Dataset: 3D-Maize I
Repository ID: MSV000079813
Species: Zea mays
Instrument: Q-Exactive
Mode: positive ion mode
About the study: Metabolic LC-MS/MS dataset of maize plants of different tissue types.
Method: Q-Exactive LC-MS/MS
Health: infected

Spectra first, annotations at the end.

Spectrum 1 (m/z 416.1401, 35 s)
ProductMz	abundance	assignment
310.991	0.33
296.971	0.06
281.067	0.08	C13H13O7+
268.979	0.07
242.961	0.06
234.994	0.07	C3H7O12+
228.947	0.10	C3HO12+
216.980	0.52
208.084	0.09
202.967	0.35	C2H3O11+
191.055	0.57	C7H11O6+
191.002	0.06
184.956	0.09
174.971	0.06
174.050	0.07
173.045	0.73	C7H9O5+
172.992	0.24
170.976	0.12
163.041	0.11
155.035	0.12	C7H7O4+
145.050	0.43	C6H9O4+
144.959	0.07
132.959	0.07
127.039	1.00	C6H7O3+
125.025	0.11
122.975	0.07
110.033	0.06
109.029	0.90	C6H5O2+
108.045	0.06
105.071	0.07	C8H9+
104.965	0.09
99.046	0.24
97.029	0.48	C5H5O2+
90.949	0.11
85.030	0.31
81.035	0.29
Spectrum 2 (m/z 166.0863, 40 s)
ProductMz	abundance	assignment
166.086	0.04	C9H12NO2+ precursor
121.084	0.11
120.081	1.00	C8H10N+ (loss of CH2O2)
102.971	0.05
84.960	0.18
Spectrum 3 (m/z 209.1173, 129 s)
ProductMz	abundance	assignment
209.118	0.38	C12H17O3+ precursor
192.112	0.06
191.110	0.30
181.089	0.05
177.055	0.07
173.099	0.04
167.109	0.05
167.070	0.10	C9H11O3+ (loss of C3H6)
166.052	0.04
163.112	0.20	C11H15O+ (loss of CH2O2)
153.091	0.06	C9H13O2+ (loss of C3H4O)
153.057	0.11
150.100	0.07
149.096	0.59	C10H13O+ (loss of C2H4O2)
149.060	0.19	C9H9O2+ (loss of C3H8O)
147.082	0.04
146.107	0.05
145.101	0.30	C11H13+ (loss of CH2O2 + H2O)
135.119	0.05
133.103	0.05
132.089	0.11
131.086	1.00	C10H11+ (loss of C2H6O3)
125.061	0.07
123.082	0.04
121.101	0.20	C9H13+ (loss of C3H4O3)
121.065	0.33	C8H9O+ (loss of C4H8O2)
119.086	0.07	C9H11+ (loss of C3H6O3)
109.066	0.05
107.086	0.28	C8H11+
107.050	0.06	C7H7O+
106.043	0.07
105.070	0.16	C8H9+
93.070	0.15	C7H9+
91.055	0.13	C7H7+
83.051	0.04
79.055	0.11	C6H7+
Spectrum 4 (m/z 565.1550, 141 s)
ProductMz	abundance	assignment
530.136	0.36
529.134	0.67	C26H25O12+ (loss of 2 H2O)
512.126	0.35
511.123	0.90	C26H23O11+ (loss of 3 H2O)
493.114	0.35	C26H21O10+ (loss of H8O4)
485.110	0.24	C24H21O11+ (loss of C2H8O3)
481.113	0.26	C25H21O10+ (loss of CH8O4)
475.103	0.35	C26H19O9+ (loss of H10O5)
467.106	0.28
457.113	0.26	C23H21O10+
445.102	0.29
439.103	0.38	C23H19O9+
433.092	0.32	C24H17O8+
427.102	0.46	C22H19O9+
425.087	0.23
421.092	0.58	C23H17O8+
409.092	0.71
403.081	0.64	C23H15O7+
397.093	0.42	C21H17O8+
395.076	0.46
391.081	0.58
380.085	0.25
379.081	0.93
359.084	0.48	C11H19O13+
353.072	0.47	C12H17O12+
349.070	0.46
341.065	0.80	C18H13O7+
337.070	0.56	C19H13O6+
325.071	0.50	C18H13O6+
323.054	0.25
313.070	0.35	C17H13O6+
311.054	0.27	C17H11O6+
307.061	0.25	C18H11O5+
295.060	0.41	C17H11O5+
133.086	0.71	C6H13O3+
89.060	1.00	C4H9O2+
Spectrum 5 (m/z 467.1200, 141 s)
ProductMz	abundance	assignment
431.106	0.07
413.086	0.12	C21H17O9+ (loss of 3 H2O)
329.065	0.07
299.060	0.06
280.058	0.07
279.050	0.47	C13H11O7+
261.039	0.11	C13H9O6+
253.075	0.08
235.061	0.10	C12H11O5+
219.028	0.17	C11H7O5+
195.032	0.06
193.053	0.06
191.036	0.04
179.034	0.21	C9H7O4+
177.018	0.11	C9H5O4+
153.018	0.17	C7H5O4+
151.041	0.05
138.029	0.10
137.023	1.00	C7H5O3+
Spectrum 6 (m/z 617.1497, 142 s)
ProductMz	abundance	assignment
617.148	1.00	C27H30NaO15+ precursor
599.152	0.13
473.113	0.03
472.099	0.04
471.090	0.23	C21H20NaO11+
456.106	0.10	C23H20O10+•
455.095	0.36	C21H20NaO10+
454.093	0.04
453.080	0.15	C21H18NaO10+
438.095	0.08
437.084	0.33	C21H18NaO9+
430.122	0.09
419.083	0.11	C16H19O13+
381.066	0.11
368.083	0.12
351.052	0.08	C19H11O7+
345.065	0.04	C8H18NaO13+
329.070	0.04	C8H18NaO12+
321.038	0.03	C16H10NaO6+
314.066	0.26
299.060	0.04	C7H16NaO11+
210.084	0.19
209.081	0.73	C11H13O4+
193.087	0.15	C11H13O3+
191.073	0.10
181.086	0.22	C10H13O3+
178.061	0.04
177.055	0.27	C10H9O3+
161.062	0.09
153.093	0.09
149.062	0.28
125.061	0.04
121.066	0.08
97.030	0.09
93.035	0.04
86.061	0.10
Spectrum 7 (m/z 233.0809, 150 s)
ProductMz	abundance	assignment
233.081	0.57	C13H13O4+ precursor
217.107	0.68
216.076	0.05
215.070	0.30	C13H11O3+ (loss of H2O)
205.052	0.07
201.057	0.06
190.097	0.07
189.091	0.55	C12H13O2+ (loss of CO2)
188.082	0.06
187.075	0.40	C12H11O2+ (loss of CH2O2)
178.052	0.07
175.075	0.18	C11H11O2+ (loss of C2H2O2)
174.068	0.48	C11H10O2+•
173.101	0.09
173.083	0.40
173.062	0.09
172.097	0.50
171.068	0.07
158.083	0.08
158.072	0.05
157.065	0.13	C11H9O+ (loss of C2H4O3)
155.070	0.20
155.051	0.06
131.087	0.07
130.088	0.08
129.070	0.22	C10H9+
111.044	0.14	C6H7O2+
101.060	0.10	C5H9O2+
88.049	0.07
87.045	1.00	C4H7O2+
86.061	0.05
Spectrum 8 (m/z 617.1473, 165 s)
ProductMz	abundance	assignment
617.148	1.00	C27H30NaO15+ precursor
600.139	0.06
599.137	0.15	C27H28NaO14+ (loss of H2O)
497.106	0.04	C23H22NaO11+
472.091	0.02
471.090	0.10	C21H20NaO11+
454.082	0.14
453.079	0.50	C21H18NaO10+
436.072	0.05
435.069	0.18	C21H16NaO9+
382.061	0.03
381.058	0.15	C18H14NaO8+
380.046	0.02
379.042	0.05	C18H12NaO8+
363.046	0.02
351.048	0.09	C17H12NaO7+
350.037	0.04
349.032	0.10	C17H10NaO7+
334.039	0.02
333.037	0.10	C17H10NaO6+
331.099	0.02	C21H15O4+
322.041	0.03
321.037	0.10	C16H10NaO6+
309.037	0.02	C15H10NaO6+
308.029	0.03
85.029	0.03	C4H5O2+
Spectrum 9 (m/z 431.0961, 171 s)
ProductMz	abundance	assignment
431.097	0.06	C21H19O10+ precursor
414.090	0.12
413.087	0.41	C21H17O9+ (loss of H2O)
397.089	0.04
396.080	0.14
395.076	0.51	C21H15O8+ (loss of 2 H2O)
385.092	0.05
377.065	0.05	C21H13O7+ (loss of 3 H2O)
370.064	0.06
369.060	0.22
368.085	0.09
367.081	0.31	C20H15O7+ (loss of CH2O2 + H2O)
353.065	0.17	C19H13O7+ (loss of C2H6O3)
351.050	0.07
349.070	0.06	C20H13O6+ (loss of CH6O4)
341.065	0.07
340.090	0.05
339.087	0.21	C19H15O6+ (loss of C2H4O4)
339.049	0.08
330.069	0.07
329.065	0.35	C17H13O7+
327.049	0.08	C17H11O7+
326.074	0.05
325.070	0.25	C18H13O6+
324.060	0.05
323.055	0.16
313.070	0.14
311.055	0.14	C17H11O6+
300.058	0.22
299.055	1.00	C16H11O6+
297.076	0.05	C17H13O5+
287.055	0.15	C15H11O6+
155.070	0.05
Spectrum 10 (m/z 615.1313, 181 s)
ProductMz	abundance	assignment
527.118	0.04
526.105	0.30
525.100	1.00	C24H22NaO12+ (loss of C3H6O3)
453.080	0.12	C21H18NaO10+
381.056	0.15
380.046	0.25
379.042	0.99	C18H12NaO8+
363.048	0.24	C18H12NaO7+
361.038	0.09	C11H14NaO12+
351.053	0.09
341.068	0.12	C18H13O7+
237.079	0.07
129.056	0.06	C6H9O3+
85.030	0.13
Spectrum 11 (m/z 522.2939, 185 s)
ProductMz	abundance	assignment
222.197	0.09
221.190	0.47	C15H25O+
209.084	0.19	C14H11NO+•
204.183	0.16
203.179	0.79	C15H23+
181.088	0.05
177.166	0.05
177.056	0.05
161.135	0.13
153.130	0.12
149.135	0.09
149.061	0.08	C9H9O2+
147.117	0.31	C11H15+
143.109	0.16
137.134	0.09
136.122	0.12
135.117	1.00	C10H15+
133.101	0.36	C10H13+
127.112	0.30	C8H15O+
127.041	0.13
123.118	0.23
121.103	0.17
120.090	0.08
119.086	0.70	C9H11+
109.102	0.45	C8H13+
107.086	0.35	C8H11+
105.071	0.27
105.020	0.18
99.082	0.05	C6H11O+
97.030	0.04
95.086	0.24	C7H11+
93.070	0.20	C7H9+
85.030	0.14
81.071	0.53
Spectrum 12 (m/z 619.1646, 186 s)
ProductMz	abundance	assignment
432.100	0.21
431.097	0.60	C21H19O10+
414.090	0.26
413.086	1.00	C21H17O9+
396.080	0.17
395.076	0.53	C21H15O8+
385.092	0.05	C20H17O8+
377.065	0.04
370.063	0.12
369.060	0.48	C19H13O8+
368.083	0.08
367.081	0.34	C20H15O7+
353.065	0.12
351.056	0.08	C12H15O12+
341.065	0.12	C18H13O7+
339.092	0.17	C12H19O11+
339.053	0.06
330.069	0.08
329.065	0.37	C17H13O7+
327.049	0.07	C17H11O7+
325.070	0.16
324.065	0.04
323.054	0.18
315.050	0.05	C16H11O7+
313.070	0.12
311.054	0.14	C17H11O6+
300.059	0.17
299.055	0.80	C16H11O6+
287.055	0.14	C15H11O6+
193.086	0.04	C11H13O3+
189.076	0.10	C8H13O5+
161.062	0.09
129.055	0.50	C6H9O3+
111.044	0.18	C6H7O2+
85.029	0.11	C4H5O2+
83.050	0.17	C5H7O+

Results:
1 (416.1401): Likely formula C14H22O13 ([M+NH4]+, ion C14H26NO13+). Class: Organooxygen compounds.
2 (166.0863): Composition C9H12NO2+; not identified further.
3 (209.1173): Composition C12H17O3+; not identified further.
4 (565.1550): Likely formula C26H28O14 ([M+H]+, ion C26H29O14+).
Chance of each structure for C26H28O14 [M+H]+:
- CC1OC(c2c(O)c(C3OCC(O)C(O)C3O)c3oc(-c4ccc(O)c(O)c4)cc(=O)c3c2O)C(O)C(O)C1O: 0.12
- CC1OC(c2c(O)c(C3OCC(O)C(O)C3O)c(O)c3c(=O)cc(-c4ccc(O)c(O)c4)oc23)C(O)C(O)C1O: 0.05
- other: 0.83
5 (467.1200): Likely formula C21H22O12 ([M+H]+, ion C21H23O12+).
6 (617.1497): Likely formula C27H30O15 ([M+Na]+, ion C27H30NaO15+).
7 (233.0809): Composition C13H13O4+; not identified further.
8 (617.1473): Composition C27H30NaO15+; not identified further.
9 (431.0961): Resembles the [M+H-H2O]+ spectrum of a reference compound (O=C1c2c(O)cc(O)cc2OC(c2ccc(O)c(OC3OC(CO)C(O)C(O)C3O)c2)C1O, m/z 449.1078); the precursor differs by -H2O. That gives C21H19O10+. Treat the relationship as a lead only.
10 (615.1313): Likely formula C27H28O15 ([M+Na]+, ion C27H28NaO15+). Another ion of the same compound would help confirm this.
11 (522.2939): Likely formula C24H40O11 ([M+NH4]+, ion C24H44NO11+).
12 (619.1646): Likely formula C29H30O15 ([M+H]+, ion C29H31O15+).
Chance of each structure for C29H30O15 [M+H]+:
- CC(=O)OC1C(O)C(C)OC(OC2C(=O)C(O)C(C)OC2c2c(O)cc3oc(-c4ccc(O)c(O)c4)cc(=O)c3c2O)C1O (in silico): 0.12
- CC(=O)OC1C(C)OC(OC2C(=O)C(O)C(C)OC2c2c(O)cc3oc(-c4ccc(O)c(O)c4)cc(=O)c3c2O)C(O)C1O (in silico): 0.03
- other: 0.85
